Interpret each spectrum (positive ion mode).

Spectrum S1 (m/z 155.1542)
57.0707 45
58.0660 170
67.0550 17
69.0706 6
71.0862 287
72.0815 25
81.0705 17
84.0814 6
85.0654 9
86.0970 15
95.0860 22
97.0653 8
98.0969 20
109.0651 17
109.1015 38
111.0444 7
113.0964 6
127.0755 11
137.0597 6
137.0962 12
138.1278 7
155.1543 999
The ion is C9H19N2+. (p = 0.99). Retention 1659 s. Collision energy 30.
Peaks: m/z 57.0707 C4H9+ loss of C5H10N2 | m/z 58.0660 C3H8N+ loss of C6H11N | m/z 67.0550 C5H7+ loss of C4H12N2 | m/z 71.0862 C5H11+ loss of C4H8N2 | m/z 72.0815 C4H10N+ loss of C5H9N | m/z 81.0705 C6H9+ loss of C3H10N2 | m/z 86.0970 C5H12N+ loss of C4H7N | m/z 95.0860 C7H11+ loss of C2H8N2 | m/z 98.0969 C6H12N+ loss of C3H7N | m/z 109.1015 C8H13+ loss of CH6N2 | m/z 155.1543 C9H19N2+ (precursor)

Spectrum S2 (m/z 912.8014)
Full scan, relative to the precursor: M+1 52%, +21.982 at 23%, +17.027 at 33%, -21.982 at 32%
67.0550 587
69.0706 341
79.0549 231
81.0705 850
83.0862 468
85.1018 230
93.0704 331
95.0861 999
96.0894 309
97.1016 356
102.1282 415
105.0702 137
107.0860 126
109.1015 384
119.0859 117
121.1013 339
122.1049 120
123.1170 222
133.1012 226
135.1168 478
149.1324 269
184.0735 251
The ion is C58H106NO6+. Likely class: Glycerolipids. (p = 0.93). Retention 1657 s. Collision energy 30.
Peaks: m/z 67.0550 C5H7+ | m/z 69.0706 C5H9+ | m/z 79.0549 C6H7+ | m/z 81.0705 C6H9+ | m/z 83.0862 C6H11+ | m/z 85.1018 C6H13+ | m/z 93.0704 C7H9+ | m/z 95.0861 C7H11+ | m/z 97.1016 C7H13+ | m/z 105.0702 C8H9+ | m/z 107.0860 C8H11+ | m/z 109.1015 C8H13+ | m/z 119.0859 C9H11+ | m/z 121.1013 C9H13+ | m/z 123.1170 C9H15+ | m/z 133.1012 C10H13+ | m/z 135.1168 C10H15+ | m/z 149.1324 C11H17+ | m/z 184.0735 C9H12O4+•

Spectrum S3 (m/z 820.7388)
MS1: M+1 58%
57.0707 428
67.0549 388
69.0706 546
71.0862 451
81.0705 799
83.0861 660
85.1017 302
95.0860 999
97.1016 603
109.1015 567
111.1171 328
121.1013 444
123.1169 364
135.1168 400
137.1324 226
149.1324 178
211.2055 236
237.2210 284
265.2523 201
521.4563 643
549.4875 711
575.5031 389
Lipid: TG 48:2 (C51H94O6, [M+NH4]+). Sum composition; the individual chains are not resolved. Retention 1660 s. Collision energy 30.
Peaks: m/z 57.0707 C4H9+ | m/z 67.0549 C5H7+ | m/z 69.0706 C5H9+ | m/z 71.0862 C5H11+ | m/z 81.0705 C6H9+ | m/z 83.0861 C6H11+ | m/z 85.1017 C6H13+ | m/z 95.0860 C7H11+ | m/z 97.1016 C7H13+ | m/z 109.1015 C8H13+ | m/z 111.1171 C8H15+ | m/z 121.1013 C9H13+ | m/z 123.1169 C9H15+ | m/z 135.1168 C10H15+ | m/z 137.1324 C10H17+ | m/z 149.1324 C11H17+ | m/z 211.2055 C14H27O+ | m/z 237.2210 C16H29O+ | m/z 265.2523 C18H33O+ | m/z 521.4563 C33H61O4+ | m/z 549.4875 C35H65O4+ | m/z 575.5031 C37H67O4+

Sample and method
Sample origin: Homo sapiens
Mass spectrometer: Thermo Q Exactive Orbitrap
Strain: MiaPaCa-2
Extract: methanol/MTBE/water lipid extraction (upper MTBE phase)
Material: pancreatic cancer cells
This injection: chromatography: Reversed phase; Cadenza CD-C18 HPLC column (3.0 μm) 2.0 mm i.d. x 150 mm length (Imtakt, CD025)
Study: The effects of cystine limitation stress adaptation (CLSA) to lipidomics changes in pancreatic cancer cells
